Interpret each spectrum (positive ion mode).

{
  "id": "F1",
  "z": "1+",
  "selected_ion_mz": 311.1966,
  "peak_list": [[86.0606, 64, "C4H8NO+"], [86.0970, 388, "C5H12N+"], [96.0449, 72, "C5H6NO+"], [98.0605, 65, "C5H8NO+"], [110.0604, 61, "C6H8NO+"], [152.1070, 999, "C9H14NO+"], [154.1227, 238, "C9H16NO+"], [166.1227, 290, "C10H16NO+"], [170.1176, 144, "C9H16NO2+"], [180.1019, 114, "C10H14NO2+"], [184.1333, 77, "C10H18NO2+"], [198.1125, 219, "C10H16NO3+"], [212.1281, 130, "C11H18NO3+ loss of C5H9NO"], [311.1966, 392, "C16H27N2O4+ precursor"]]
}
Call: Ion formula C16H27N2O4+; adduct and structure open. Elutes at 309 s.

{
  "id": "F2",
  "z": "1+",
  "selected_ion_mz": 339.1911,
  "peak_list": [[79.0549, 158, "C6H7+"], [81.0706, 91, "C6H9+"], [86.0970, 54, "C5H12N+"], [97.0654, 92, "C6H9O+"], [111.0444, 131, "C6H7O2+"], [125.0599, 591, "C7H9O2+"], [179.1180, 36], [180.0663, 29], [180.1021, 331, "C10H14NO2+"], [180.1380, 37], [194.1177, 999, "C11H16NO2+"], [222.1129, 49, "C12H16NO3+"], [293.1862, 257, "C16H25N2O3+ loss of CH2O2"], [339.1905, 460, "C17H27N2O5+ precursor"]]
}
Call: C17H27N2O5+; most likely C17H26N2O5 as [M+H]+. No structure assigned. Elutes at 312 s.

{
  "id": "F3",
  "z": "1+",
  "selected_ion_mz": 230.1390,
  "peak_list": [[86.0970, 999, "C5H12N+"], [118.0865, 38], [132.1020, 145, "C6H14NO2+ loss of C5H6O2"], [156.1384, 61, "C9H18NO+ loss of C2H2O3"], [184.1333, 380, "C10H18NO2+ loss of CH2O2"]]
}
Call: C11H20NO4+; most likely C11H19NO4 as [M+H]+. No structure assigned. Likely class: Carboxylic acids and derivatives. Elutes at 312 s.

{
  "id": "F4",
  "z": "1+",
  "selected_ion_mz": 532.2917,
  "peak_list": [[86.0970, 254, "C5H12N+"], [126.0221, 449, "C2H8NO3S+"], [208.0636, 235, "C7H14NO4S+"], [209.1323, 120, "C16H17+"], [211.1484, 135, "C16H19+"], [227.1434, 167, "C16H19O+"], [235.1482, 133, "C18H19+"], [253.1592, 190, "C18H21O+"], [317.2264, 279, "C24H29+"], [335.2368, 999, "C24H31O+"], [353.2469, 184, "C24H33O2+"], [369.1447, 100], [460.2517, 678, "C26H38NO4S+ loss of H8O4"], [478.2620, 404, "C26H40NO5S+ loss of 3 H2O"]]
}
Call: C26H46NO8S+; most likely C26H45NO8S as [M+H]+. No structure assigned. Likely class: Steroids and steroid derivatives. Elutes at 312 s.
Chance of each structure for C26H45NO8S [M+H]+: CC(CCC(=O)NCCS(=O)(=O)O)C1CCC2(O)C3C(O)CC4CC(O)CC(O)C4(C)C3CCC12C (0.04) | CC(CCC(=O)NCCS(=O)(=O)O)C1CCC2C3C(O)C(O)C4CC(O)CCC4(C)C3CC(O)C12C (in silico) (0.03) | CC(CCC(=O)NCCS(=O)(=O)O)C1CCC2C3C(O)CC4CC(O)CC(O)C4(C)C3CC(O)C12C (in silico) (0.03) | none of these (0.90)

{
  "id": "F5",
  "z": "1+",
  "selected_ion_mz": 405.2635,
  "peak_list": [[159.1169, 94, "C12H15+"], [195.1170, 117, "C15H15+"], [197.1326, 96, "C15H17+"], [209.1326, 79, "C16H17+"], [211.1482, 86, "C16H19+"], [243.1378, 120, "C16H19O2+"], [269.1540, 71], [305.2263, 413, "C23H29+"], [309.1859, 73, "C21H25O2+ loss of C3H12O3"], [323.2370, 435, "C23H31O+ loss of CH6O4"], [333.2214, 202, "C24H29O+ loss of H8O4"], [351.2320, 999, "C24H31O2+ loss of 3 H2O"], [369.2425, 713, "C24H33O3+ loss of 2 H2O"], [387.2531, 259, "C24H35O4+ loss of H2O"]]
}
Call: [M+H]+, C24H36O5, OC1CCC2(C)C(CC(=O)C3C2CC(=O)C2(C)C(C(C)CCC(=O)O)CCC32)C1, 3a-7,12-diketo-cholanic-acid [level 2]. Elutes at 315 s.

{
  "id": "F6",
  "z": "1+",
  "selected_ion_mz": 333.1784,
  "peak_list": [[86.0970, 136, "C5H12N+"], [121.9664, 117], [174.1279, 242, "C12H16N+"], [186.1491, 210, "C10H20NO2+"], [192.1147, 92], [216.1360, 300, "C12H19NNaO+"], [220.1331, 818, "C13H18NO2+"], [234.1481, 132, "C14H20NO2+ loss of C2H6NNaO2"], [260.1258, 999, "C13H19NNaO3+ loss of C3H7NO"], [268.8436, 116], [274.1407, 76, "C14H21NNaO3+ loss of C2H5NO"], [287.1867, 170], [292.1512, 72, "C14H23NNaO4+ loss of C2H3N"], [333.1786, 639, "C16H26N2NaO4+ precursor"]]
}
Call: Ion formula C16H26N2NaO4+; adduct and structure open. Another ion of the same compound would help confirm this. Elutes at 316 s.

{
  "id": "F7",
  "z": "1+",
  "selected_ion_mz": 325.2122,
  "peak_list": [[98.0605, 43, "C5H8NO+"], [110.0604, 228, "C6H8NO+"], [166.1227, 999, "C10H16NO+"], [194.1176, 238, "C11H16NO2+"], [260.8100, 25], [278.8208, 33], [325.2119, 55, "C17H29N2O4+ precursor"]]
}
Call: Ion formula C17H29N2O4+; adduct and structure open. Likely class: Carboxylic acids and derivatives. Elutes at 316 s.

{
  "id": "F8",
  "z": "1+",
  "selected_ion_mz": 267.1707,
  "peak_list": [[97.0765, 26], [125.0712, 38, "C6H9N2O+"], [137.1072, 18], [153.1023, 90, "C8H13N2O+"], [165.1024, 17], [166.1102, 42], [167.1180, 827, "C9H15N2O+"], [193.1701, 45, "C12H21N2+ loss of C2H2O3"], [195.1494, 21], [207.1132, 17], [221.1649, 266, "C13H21N2O+ loss of CH2O2"], [223.1806, 342, "C13H23N2O+ loss of CO2"], [249.1599, 264, "C14H21N2O2+ loss of H2O"], [267.1705, 999, "C14H23N2O3+ precursor"]]
}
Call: Ion formula C14H23N2O3+; adduct and structure open. Elutes at 316 s.

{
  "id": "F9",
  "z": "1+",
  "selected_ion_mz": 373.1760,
  "peak_list": [[86.0969, 30], [111.0445, 510, "C6H7O2+"], [121.9665, 72], [144.9823, 61], [175.0295, 33], [180.1021, 999, "C10H14NO2+"], [196.1337, 46, "C11H18NO2+"], [208.0972, 25], [242.0817, 20], [286.1837, 22], [327.1702, 84, "C19H23N2O3+ loss of CH2O2"], [355.2631, 24], [373.1746, 238, "C20H25N2O5+ precursor"]]
}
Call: C20H25N2O5+; most likely C20H24N2O5 as [M+H]+. No structure assigned. Likely class: Carboxylic acids and derivatives. Elutes at 317 s.
Chance of each structure for C20H24N2O5 [M+H]+: O=C(O)C(Cc1ccccc1)NC(=O)C1CCCN1Cc1ccc(CO)o1 (in silico) (0.22) | none of these (0.78)

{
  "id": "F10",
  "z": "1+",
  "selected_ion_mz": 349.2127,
  "peak_list": [[86.0970, 645, "C5H12N+"], [91.0547, 49, "C7H7+"], [118.0866, 64, "C5H12NO2+"], [120.0811, 999, "C8H10N+"], [132.1021, 215, "C6H14NO2+"], [156.1384, 24], [166.0866, 26], [190.0866, 72, "C11H12NO2+"], [190.1227, 345, "C12H16NO+"], [204.1384, 425, "C13H18NO+"], [218.1177, 94, "C13H16NO2+"], [232.1333, 152, "C14H18NO2+"]]
}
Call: C19H29N2O4+; most likely C19H28N2O4 as [M+H]+. No structure assigned. Elutes at 319 s.

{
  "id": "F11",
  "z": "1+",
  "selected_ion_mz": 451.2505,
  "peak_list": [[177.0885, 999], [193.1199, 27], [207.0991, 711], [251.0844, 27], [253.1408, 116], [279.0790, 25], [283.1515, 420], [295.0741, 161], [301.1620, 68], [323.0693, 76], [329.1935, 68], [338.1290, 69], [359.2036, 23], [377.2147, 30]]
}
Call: No confident match or formula. Elutes at 320 s.

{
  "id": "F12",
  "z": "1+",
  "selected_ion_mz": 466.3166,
  "peak_list": [[76.0400, 150, "C2H6NO2+"], [158.0813, 130, "C7H12NO3+"], [159.1169, 78, "C12H15+"], [199.1483, 96, "C15H19+"], [209.1326, 240, "C16H17+"], [211.1481, 64, "C16H19+"], [213.1638, 129, "C16H21+"], [225.1637, 57, "C17H21+"], [227.1433, 166, "C16H19O+"], [227.1786, 85, "C17H23+"], [319.2421, 358, "C24H31+"], [337.2527, 636, "C24H33O+"], [412.2848, 999, "C26H38NO3+ loss of 3 H2O"], [430.2955, 175, "C26H40NO4+ loss of 2 H2O"]]
}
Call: Putatively glycocholic acid (C26H43NO6, [M+H]+): CC(CCC(=O)NCC(=O)O)C1CCC2C3C(O)CC4CC(O)CCC4(C)C3CC(O)C12C. Elutes at 320 s.

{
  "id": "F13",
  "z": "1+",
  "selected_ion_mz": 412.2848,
  "peak_list": [[76.0400, 280, "C2H6NO2+"], [107.0859, 115, "C8H11+"], [158.0813, 255, "C7H12NO3+"], [159.1169, 152, "C12H15+"], [199.1482, 196, "C15H19+"], [209.1325, 391, "C16H17+"], [211.1483, 119, "C16H19+"], [213.1638, 238, "C16H21+"], [225.1638, 128, "C17H21+"], [227.1434, 277, "C16H19O+"], [227.1787, 179, "C17H23+"], [319.2420, 606, "C24H31+ loss of C2H7NO3"], [337.2526, 933, "C24H33O+ loss of C2H5NO2"], [412.2848, 999, "C26H38NO3+ precursor"]]
}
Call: Ion formula C26H38NO3+; adduct and structure open. Elutes at 320 s.

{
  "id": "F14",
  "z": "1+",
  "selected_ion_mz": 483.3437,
  "peak_list": [[76.0400, 81, "C2H6NO2+"], [158.0813, 89, "C7H12NO3+"], [159.1169, 43, "C12H15+"], [199.1482, 57, "C15H19+"], [209.1325, 143, "C16H17+"], [213.1638, 80, "C16H21+"], [227.1432, 103, "C16H19O+"], [227.1785, 51], [319.2419, 254, "C24H31+"], [337.2525, 468, "C24H33O+"], [412.2847, 999, "C26H38NO3+ loss of H9NO3"], [430.2953, 420, "C26H40NO4+ loss of 2 H2O + NH3"], [448.3058, 115], [466.3163, 77]]
}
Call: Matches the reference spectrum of glycocholic acid. Formula C26H43NO6, ion [M+NH4]+, structure CC(CCC(=O)NCC(=O)O)C1CCC2C3C(O)CC4CC(O)CCC4(C)C3CC(O)C12C. Elutes at 321 s.

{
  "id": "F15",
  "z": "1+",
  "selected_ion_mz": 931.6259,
  "peak_list": [[76.0400, 64, "C2H6NO2+"], [158.0812, 80, "C7H12NO3+"], [159.1168, 34], [199.1482, 43, "C15H19+"], [209.1325, 121, "C16H17+"], [213.1639, 66, "C16H21+"], [227.1432, 90, "C16H19O+"], [227.1785, 45], [319.2420, 239, "C24H31+"], [337.2526, 462, "C24H33O+"], [412.2848, 999, "C26H38NO3+"], [430.2954, 499, "C26H40NO4+"], [448.3058, 161, "C26H42NO5+"], [466.3165, 105, "C26H44NO6+"]]
}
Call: Ion formula C52H87N2O12+; adduct and structure open. Likely class: Steroids and steroid derivatives. Elutes at 321 s.
Chance of each structure for C26H43NO6 [2M+H]+: glycocholic acid, CC(CCC(=O)NCC(=O)O)C1CCC2C3C(O)CC4CC(O)CCC4(C)C3CC(O)C12C (0.30) | CC(CCC(=O)NCC(=O)O)C1CCC2C3(O)CCC4CC(O)CCC4(C)C3CC(O)C12C (0.08) | glycohyocholic acid, CC(CCC(=O)NCC(=O)O)C1CCC2C3C(O)C(O)C4CC(O)CCC4(C)C3CCC12C (0.05) | none of these (0.57)

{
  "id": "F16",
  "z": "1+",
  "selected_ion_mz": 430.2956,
  "peak_list": [[76.0400, 235, "C2H6NO2+"], [158.0813, 212, "C7H12NO3+"], [159.1169, 107, "C12H15+"], [199.1482, 159, "C15H19+"], [209.1326, 343, "C16H17+"], [211.1482, 105, "C16H19+"], [213.1638, 194, "C16H21+"], [225.1637, 102, "C17H21+"], [227.1433, 215, "C16H19O+"], [227.1786, 124, "C17H23+"], [319.2420, 443, "C24H31+"], [337.2526, 738, "C24H33O+ loss of C2H7NO3"], [412.2847, 999, "C26H38NO3+ loss of H2O"], [430.2955, 184, "C26H40NO4+ precursor"]]
}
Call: Ion formula C26H40NO4+; adduct and structure open. Likely class: Steroids and steroid derivatives. Elutes at 321 s.

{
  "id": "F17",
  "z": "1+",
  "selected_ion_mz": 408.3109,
  "peak_list": [[100.0763, 138, "C5H10NO+"], [159.1170, 79, "C12H15+"], [199.1485, 106, "C15H19+"], [209.1327, 204, "C16H17+"], [211.1484, 76, "C16H19+"], [213.1640, 129, "C16H21+"], [227.1434, 159], [227.1787, 81], [319.2422, 385, "C24H31+ loss of H11NO4"], [337.2528, 730, "C24H33O+ loss of H9NO3"], [354.2796, 999, "C24H36NO+ loss of 3 H2O"], [362.2082, 96], [367.1630, 52], [372.2901, 182, "C24H38NO2+ loss of 2 H2O"]]
}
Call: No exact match. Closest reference: a known compound, CC(CCC(=O)OCCN)C1CCC2C3C(O)CC4CC(O)CCC4(C)C3CC(O)C12C ([M+H]+ 452.3370), shifted by -44.0262 (-C2H4O). 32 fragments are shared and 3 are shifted. Likely C24H41NO4, observed as [M+H]+. The scaffold is a hypothesis. Elutes at 323 s.

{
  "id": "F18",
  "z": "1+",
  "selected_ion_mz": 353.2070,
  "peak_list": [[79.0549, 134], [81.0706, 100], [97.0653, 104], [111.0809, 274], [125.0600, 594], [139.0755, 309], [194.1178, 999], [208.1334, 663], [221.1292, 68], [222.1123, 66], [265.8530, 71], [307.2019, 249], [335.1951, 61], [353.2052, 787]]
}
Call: Not annotated. Elutes at 325 s.

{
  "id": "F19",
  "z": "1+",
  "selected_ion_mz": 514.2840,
  "peak_list": [[126.0222, 290, "C2H8NO3S+"], [199.1482, 117, "C15H19+"], [209.1325, 134, "C16H17+"], [227.1431, 241, "C16H19O+"], [235.1481, 203, "C18H19+"], [253.1588, 187, "C18H21O+"], [307.2417, 86, "C23H31+"], [317.2263, 398, "C24H29+"], [335.2369, 999, "C24H31O+"], [353.2475, 333, "C24H33O2+"], [378.1736, 70], [460.2516, 381, "C26H38NO4S+ loss of 3 H2O"], [478.2624, 458, "C26H40NO5S+ loss of 2 H2O"], [496.2730, 249, "C26H42NO6S+ loss of H2O"]]
}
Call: Ion formula C26H44NO7S+; adduct and structure open. Likely class: Steroids and steroid derivatives. Elutes at 326 s.

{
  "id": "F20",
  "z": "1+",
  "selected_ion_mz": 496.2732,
  "peak_list": [[126.0223, 265, "C2H8NO3S+"], [199.1486, 112, "C15H19+"], [209.1324, 148, "C16H17+"], [225.1638, 79, "C17H21+"], [227.1432, 246, "C16H19O+"], [235.1482, 189, "C18H19+"], [253.1586, 188, "C18H21O+"], [317.2266, 422, "C24H29+"], [335.2371, 999, "C24H31O+"], [353.2475, 308, "C24H33O2+"], [378.1731, 76, "C20H28NO4S+"], [460.2517, 370, "C26H38NO4S+ loss of 2 H2O"], [478.2628, 450, "C26H40NO5S+ loss of H2O"], [496.2737, 269, "C26H42NO6S+ precursor"]]
}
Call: Ion formula C26H42NO6S+; adduct and structure open. Elutes at 326 s.

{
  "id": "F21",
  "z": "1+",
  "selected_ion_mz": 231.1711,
  "peak_list": [[81.0705, 69, "C6H9+"], [83.0862, 82, "C6H11+"], [86.0970, 999, "C5H12N+"], [93.0704, 63, "C7H9+"], [95.0861, 39], [97.0653, 48, "C6H9O+"], [107.0860, 56, "C8H11+"], [109.1015, 62, "C8H13+"], [121.1016, 44, "C9H13+"], [132.1021, 86, "C6H14NO2+ loss of C5H9NO"], [149.1326, 285], [159.1170, 52], [167.1431, 144], [185.1655, 42, "C10H21N2O+ loss of CH2O2"]]
}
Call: C11H23N2O3+; most likely C11H22N2O3 as [M+H]+. No structure assigned. Elutes at 327 s.

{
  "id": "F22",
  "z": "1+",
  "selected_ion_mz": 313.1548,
  "peak_list": [[86.0971, 46, "C5H12N+"], [154.0652, 147, "C11H8N+"], [172.0759, 999, "C11H10NO+"], [186.0917, 97, "C12H12NO+"], [200.0709, 657, "C12H10NO2+"], [214.0866, 62, "C13H12NO2+ loss of C5H9NO"], [267.1493, 777, "C17H19N2O+ loss of CH2O2"], [313.1548, 529, "C18H21N2O3+ precursor"]]
}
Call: C18H21N2O3+; most likely C18H20N2O3 as [M+H]+. No structure assigned. Elutes at 328 s.

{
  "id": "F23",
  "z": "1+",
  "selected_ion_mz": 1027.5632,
  "peak_list": [[126.0221, 164, "C2H8NO3S+"], [199.1498, 66], [227.1440, 150, "C16H19O+"], [235.1481, 99], [243.1381, 82, "C16H19O2+"], [253.1586, 150], [307.2425, 123], [317.2263, 316], [335.2372, 893], [353.2478, 349], [460.2515, 424, "C26H38NO4S+"], [478.2625, 765], [496.2731, 999], [514.2844, 351]]
}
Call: Ion formula C52H87N2O14S2+; adduct and structure open. Elutes at 328 s.

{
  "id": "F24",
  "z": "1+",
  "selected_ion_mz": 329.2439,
  "peak_list": [[86.0970, 999, "C5H12N+"], [118.0866, 56, "C5H12NO2+"], [132.1021, 158, "C6H14NO2+"], [170.1178, 43, "C9H16NO2+"], [170.1540, 306, "C10H20NO+"], [184.1334, 21], [198.1490, 210, "C11H20NO2+"]]
}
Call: C17H33N2O4+; most likely C17H32N2O4 as [M+H]+. No structure assigned. Elutes at 328 s.

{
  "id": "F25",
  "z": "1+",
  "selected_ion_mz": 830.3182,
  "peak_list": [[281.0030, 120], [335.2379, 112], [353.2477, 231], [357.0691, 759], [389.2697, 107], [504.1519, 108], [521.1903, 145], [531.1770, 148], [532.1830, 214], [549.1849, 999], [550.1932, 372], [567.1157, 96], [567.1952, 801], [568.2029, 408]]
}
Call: Unknown. Elutes at 329 s.

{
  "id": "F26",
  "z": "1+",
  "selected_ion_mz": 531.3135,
  "peak_list": [[126.0222, 227, "C2H8NO3S+"], [199.1475, 92, "C15H19+"], [227.1430, 224, "C16H19O+"], [235.1479, 134], [253.1588, 163], [307.2430, 100], [317.2267, 317], [335.2369, 999], [353.2479, 355], [371.2581, 77, "C24H35O3+"], [460.2521, 462, "C26H38NO4S+ loss of H9NO3"], [478.2626, 754, "C26H40NO5S+ loss of 2 H2O + NH3"], [496.2730, 922, "C26H42NO6S+ loss of H2O + NH3"], [514.2838, 206, "C26H44NO7S+ loss of NH3"]]
}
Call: C26H47N2O7S+; most likely C26H43NO7S as [M+NH4]+. No structure assigned. Elutes at 329 s.
Chance of each structure for C26H43NO7S [M+NH4]+: 7-oxo-taurodeoxycholate, CC(CCC(=O)NCCS(=O)(=O)O)C1CCC2C3C(=O)CC4CC(O)CCC4(C)C3CC(O)C12C (0.44) | none of these (0.56)

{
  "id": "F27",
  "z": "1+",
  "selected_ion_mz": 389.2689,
  "peak_list": [[95.0861, 89, "C7H11+"], [197.1326, 89, "C15H17+"], [199.1483, 89, "C15H19+"], [209.1326, 116, "C16H17+"], [227.1430, 133, "C16H19O+"], [235.1483, 167], [245.1536, 188, "C16H21O2+"], [253.1587, 170], [271.1692, 231, "C18H23O2+"], [317.2265, 290, "C24H29+ loss of H8O4"], [335.2370, 700, "C24H31O+ loss of 3 H2O"], [353.2476, 999, "C24H33O2+ loss of 2 H2O"], [371.2583, 410, "C24H35O3+ loss of H2O"], [389.2690, 121, "C24H37O4+ precursor"]]
}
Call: Ion formula C24H37O4+; adduct and structure open. Elutes at 331 s.

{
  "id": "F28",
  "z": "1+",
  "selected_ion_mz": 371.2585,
  "peak_list": [[93.0704, 67, "C7H9+"], [95.0861, 69, "C7H11+"], [157.1014, 72, "C12H13+"], [197.1326, 114, "C15H17+"], [199.1483, 63, "C15H19+"], [209.1329, 81, "C16H17+"], [211.1483, 96, "C16H19+"], [225.1638, 67, "C17H21+"], [227.1434, 100, "C16H19O+"], [311.2009, 66, "C21H27O2+ loss of C3H8O"], [317.2267, 154, "C24H29+ loss of 3 H2O"], [335.2372, 550, "C24H31O+ loss of 2 H2O"], [353.2477, 999, "C24H33O2+ loss of H2O"], [371.2584, 616, "C24H35O3+ precursor"]]
}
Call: Ion formula C24H35O3+; adduct and structure open. Elutes at 331 s.

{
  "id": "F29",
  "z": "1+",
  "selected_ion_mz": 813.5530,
  "peak_list": [[227.1431, 51, "C16H19O+"], [235.1481, 100, "C18H19+"], [243.1380, 70, "C16H19O2+"], [245.1537, 117, "C16H21O2+"], [253.1591, 106, "C18H21O+"], [271.1695, 210, "C18H23O2+"], [297.1851, 58, "C20H25O2+"], [307.2426, 70, "C23H31+"], [317.2265, 164, "C24H29+"], [335.2374, 444, "C24H31O+"], [353.2477, 999, "C24H33O2+"], [371.2582, 431, "C24H35O3+"], [389.2687, 440, "C24H37O4+"], [407.2806, 133, "C24H39O5+"]]
}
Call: Ion formula C48H77O10+; adduct and structure open. Likely class: Steroids and steroid derivatives. Elutes at 332 s.

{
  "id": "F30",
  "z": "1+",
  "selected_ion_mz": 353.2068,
  "peak_list": [[79.0549, 127, "C6H7+"], [81.0705, 91, "C6H9+"], [97.0653, 88, "C6H9O+"], [125.0600, 565, "C7H9O2+"], [194.1178, 999, "C11H16NO2+"], [235.1483, 254], [245.1539, 109, "C16H21O2+"], [253.1588, 199], [271.1693, 261], [297.1851, 123], [307.2014, 160, "C17H27N2O3+ loss of CH2O2"], [317.2265, 186], [335.2367, 222], [353.2065, 292, "C18H29N2O5+ precursor"]]
}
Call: C18H29N2O5+; most likely C18H28N2O5 as [M+H]+. No structure assigned. Elutes at 332 s.

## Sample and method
MS platform: Q Exactive
Preparation in this study: Culture extracts, PPL solid-phase extraction, with or without acidification to pH 2; Q Exactive DDA-MS/MS, native ESI with or without post-column iron addition.
Medium: iron-free medium
Method: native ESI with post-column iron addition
Extract: PPL SPE, acidified to pH 2
Run type: medium control
Dataset: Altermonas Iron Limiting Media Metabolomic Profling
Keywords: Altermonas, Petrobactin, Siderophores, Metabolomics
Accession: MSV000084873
